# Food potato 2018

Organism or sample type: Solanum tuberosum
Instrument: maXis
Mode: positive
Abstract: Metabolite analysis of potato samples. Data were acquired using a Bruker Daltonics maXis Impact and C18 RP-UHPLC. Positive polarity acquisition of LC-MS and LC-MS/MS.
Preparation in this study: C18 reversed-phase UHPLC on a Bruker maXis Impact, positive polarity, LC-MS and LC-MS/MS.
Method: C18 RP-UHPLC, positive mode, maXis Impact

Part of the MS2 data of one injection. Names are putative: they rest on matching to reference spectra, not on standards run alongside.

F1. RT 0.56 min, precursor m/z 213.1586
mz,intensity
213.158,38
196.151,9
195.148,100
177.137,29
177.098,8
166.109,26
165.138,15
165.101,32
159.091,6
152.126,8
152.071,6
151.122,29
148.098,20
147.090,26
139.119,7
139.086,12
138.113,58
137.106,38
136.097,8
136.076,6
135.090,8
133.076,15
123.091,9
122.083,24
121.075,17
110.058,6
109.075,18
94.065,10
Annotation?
The ion is C11H21N2O2+. Likely class: Azoles. Confidence 0.99.
Peaks:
  94.065 = C6H8N+
  109.075 = C6H9N2+
  110.058 = C6H8NO+
  123.091 = C7H11N2+
  133.076 = C8H9N2+
  135.090 = C8H11N2+
  137.106 = C8H13N2+
  139.086 = C7H11N2O+
  147.090 = C9H11N2+
  151.122 = C9H15N2+
  165.101 = C9H13N2O+
  165.138 = C10H17N2+
  177.137 = C11H17N2+
  195.148 = C11H19N2O+
  213.158 = C11H21N2O2+ precursor

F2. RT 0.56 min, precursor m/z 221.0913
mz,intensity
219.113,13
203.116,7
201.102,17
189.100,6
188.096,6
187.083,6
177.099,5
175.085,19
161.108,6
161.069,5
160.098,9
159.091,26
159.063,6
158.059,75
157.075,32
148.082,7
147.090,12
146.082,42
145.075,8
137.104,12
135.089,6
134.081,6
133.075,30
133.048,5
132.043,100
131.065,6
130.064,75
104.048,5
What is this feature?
Ion C11H13N2O3+, likely [M+H]+ of C11H12N2O3; structure open. Confidence 0.98.
Peaks:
  104.048 = C7H6N+
  130.064 = C9H8N+
  132.043 = C8H6NO+
  133.075 = C8H9N2+
  135.089 = C8H11N2+
  145.075 = C9H9N2+
  147.090 = C9H11N2+
  157.075 = C10H9N2+
  158.059 = C10H8NO+
  159.091 = C10H11N2+
  161.069 = C9H9N2O+
  175.085 = C10H11N2O+
  177.099 = C10H13N2O+
Ranked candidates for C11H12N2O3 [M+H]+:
  Oxindolylalanine, NC(CC1C(=O)Nc2ccccc21)C(=O)O: 45%
  2-amino-3-(3-hydroxyindol-3-yl)propanoic acid, NC(CC1(O)C=Nc2ccccc21)C(=O)O: 5%
  O=C(O)C1CC2c3ccccc3NOC2N1: 4%
  none of these: 46%

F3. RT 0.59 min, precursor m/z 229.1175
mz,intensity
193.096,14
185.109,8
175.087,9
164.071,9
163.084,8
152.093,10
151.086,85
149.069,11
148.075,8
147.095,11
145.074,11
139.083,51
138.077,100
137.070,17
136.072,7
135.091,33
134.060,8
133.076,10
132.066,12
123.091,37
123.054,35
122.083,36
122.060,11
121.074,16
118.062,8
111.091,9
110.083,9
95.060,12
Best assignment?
Ion C10H17N2O4+, likely [M+H]+ of C10H16N2O4; structure open. Likely class: Diazines. Confidence 0.97.
Peaks:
  95.060 = C5H7N2+
  111.091 = C6H11N2+
  121.074 = C7H9N2+
  122.060 = C7H8NO+
  123.054 = C6H7N2O+
  123.091 = C7H11N2+
  133.076 = C8H9N2+
  134.060 = C8H8NO+
  135.091 = C8H11N2+
  137.070 = C7H9N2O+
  145.074 = C9H9N2+
  148.075 = C9H10NO+
  149.069 = C8H9N2O+
  151.086 = C8H11N2O+
  163.084 = C9H11N2O+
  193.096 = C10H13N2O2+
Ranked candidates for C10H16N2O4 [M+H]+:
  1-(5-ethylpyrazin-2-yl)butane-1,2,3,4-tetrol, CCc1cnc(C(O)C(O)C(O)CO)cn1: 18%
  1-(6-ethylpyrazin-2-yl)butane-1,2,3,4-tetrol, CCc1cncc(C(O)C(O)C(O)CO)n1: 14%
  1-(5,6-dimethylpyrazin-2-yl)butane-1,2,3,4-tetrol, Cc1ncc(C(O)C(O)C(O)CO)nc1C: 4%
  none of these: 64%

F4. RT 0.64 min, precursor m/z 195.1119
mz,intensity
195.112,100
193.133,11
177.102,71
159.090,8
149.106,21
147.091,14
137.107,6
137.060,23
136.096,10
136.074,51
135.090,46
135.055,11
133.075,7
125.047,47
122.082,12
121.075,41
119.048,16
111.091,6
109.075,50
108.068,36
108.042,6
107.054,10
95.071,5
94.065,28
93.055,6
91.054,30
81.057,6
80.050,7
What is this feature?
Ion C10H15N2O2+, likely [M+H]+ of C10H14N2O2; structure open. Confidence 0.94.
Peaks:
  80.050 = C5H6N+
  91.054 = C7H7+
  94.065 = C6H8N+
  108.042 = C6H6NO+
  109.075 = C6H9N2+
  111.091 = C6H11N2+
  119.048 = C8H7O+
  121.075 = C7H9N2+
  133.075 = C8H9N2+
  135.055 = C7H7N2O+
  135.090 = C8H11N2+
  136.074 = C8H10NO+
  137.060 = C8H9O2+
  137.107 = C8H13N2+
  147.091 = C9H11N2+
  149.106 = C9H13N2+
  159.090 = C10H11N2+
  177.102 = C10H13N2O+
  195.112 = C10H15N2O2+ precursor

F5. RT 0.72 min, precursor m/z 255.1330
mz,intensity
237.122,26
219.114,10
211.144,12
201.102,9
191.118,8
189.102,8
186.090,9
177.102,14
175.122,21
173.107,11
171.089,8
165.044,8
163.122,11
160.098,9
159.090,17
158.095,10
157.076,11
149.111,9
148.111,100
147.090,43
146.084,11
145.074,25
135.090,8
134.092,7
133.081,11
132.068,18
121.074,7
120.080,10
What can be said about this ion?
Ion formula probably C12H19N2O4+. Confidence 0.76.
Peaks:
  120.080 = C8H10N+
  121.074 = C7H9N2+
  135.090 = C8H11N2+
  145.074 = C9H9N2+
  147.090 = C9H11N2+
  148.111 = C10H14N+
  157.076 = C10H9N2+
  158.095 = C11H12N+
  159.090 = C10H11N2+
  163.122 = C10H15N2+
  171.089 = C11H11N2+
  173.107 = C11H13N2+
  175.122 = C11H15N2+
  189.102 = C11H13N2O+
  201.102 = C12H13N2O+
  211.144 = C11H19N2O2+
  237.122 = C12H17N2O3+

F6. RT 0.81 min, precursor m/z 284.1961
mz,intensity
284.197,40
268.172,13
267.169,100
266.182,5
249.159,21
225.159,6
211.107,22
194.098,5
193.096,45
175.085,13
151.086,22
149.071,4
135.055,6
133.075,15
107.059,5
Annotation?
The ion is C14H26N3O3+. Confidence 0.93.
Peaks:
  107.059 = C6H7N2+
  133.075 = C8H9N2+
  135.055 = C7H7N2O+
  151.086 = C8H11N2O+
  211.107 = C10H15N2O3+
  225.159 = C12H21N2O2+
  249.159 = C14H21N2O2+
  266.182 = C14H24N3O2+
  267.169 = C14H23N2O3+
  284.197 = C14H26N3O3+ precursor

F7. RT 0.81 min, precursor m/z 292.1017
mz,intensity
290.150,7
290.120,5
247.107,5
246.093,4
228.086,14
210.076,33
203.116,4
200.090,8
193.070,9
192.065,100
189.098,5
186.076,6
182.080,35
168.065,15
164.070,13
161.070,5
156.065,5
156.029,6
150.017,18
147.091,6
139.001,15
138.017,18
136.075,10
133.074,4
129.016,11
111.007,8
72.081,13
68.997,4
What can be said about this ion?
The ion is C11H18NO8+. Likely class: Carboxylic acids and derivatives. Confidence 1.00.
Peaks:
  68.997 = C3HO2+
  72.081 = C4H10N+
  111.007 = C5H3O3+
  129.016 = C5H5O4+
  136.075 = C8H10NO+
  138.017 = C6H4NO3+
  150.017 = C7H4NO3+
  156.029 = C6H6NO4+
  156.065 = C7H10NO3+
  164.070 = C9H10NO2+
  168.065 = C8H10NO3+
  182.080 = C9H12NO3+
  192.065 = C10H10NO3+
  200.090 = C9H14NO4+
  210.076 = C10H12NO4+
  228.086 = C10H14NO5+
  246.093 = C10H16NO6+

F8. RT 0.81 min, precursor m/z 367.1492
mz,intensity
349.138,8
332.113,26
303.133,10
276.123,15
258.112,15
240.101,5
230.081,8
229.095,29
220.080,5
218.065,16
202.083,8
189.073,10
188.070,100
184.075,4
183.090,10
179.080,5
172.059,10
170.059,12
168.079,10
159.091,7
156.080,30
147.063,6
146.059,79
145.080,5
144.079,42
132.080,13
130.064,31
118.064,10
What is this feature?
Neutral formula C17H22N2O7 ([M+H]+); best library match 1-beta-D-Glucopyranosyl-L-tryptophan, SMILES c1cccc2c1c(CC(N)C(=O)O)cn2C1OC(CO)C(O)C(O)C1O. Belongs to Nucleosides, nucleotides, and analogues > Nucleoside and nucleotide analogues.
Peaks:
  118.064 = C8H8N+
  130.064 = C9H8N+ indolylmethyl (quinolinium)
  132.080 = C9H10N+
  144.079 = C10H10N+
  146.059 = C9H8NO+
  156.080 = C11H10N+
  159.091 = C10H11N2+ tryptophan immonium
  168.079 = C12H10N+
  170.059 = C11H8NO+
  172.059 = C7H10NO4+
  183.090 = C12H11N2+
  184.075 = C12H10NO+
  188.070 = C11H10NO2+
  202.083 = C12H12NO2+
  218.065 = C8H12NO6+
  220.080 = C8H14NO6+
  229.095 = C13H13N2O2+
  240.101 = C15H14NO2+
  258.112 = C15H16NO3+
  303.133 = C16H19N2O4+
  332.113 = C17H18NO6+
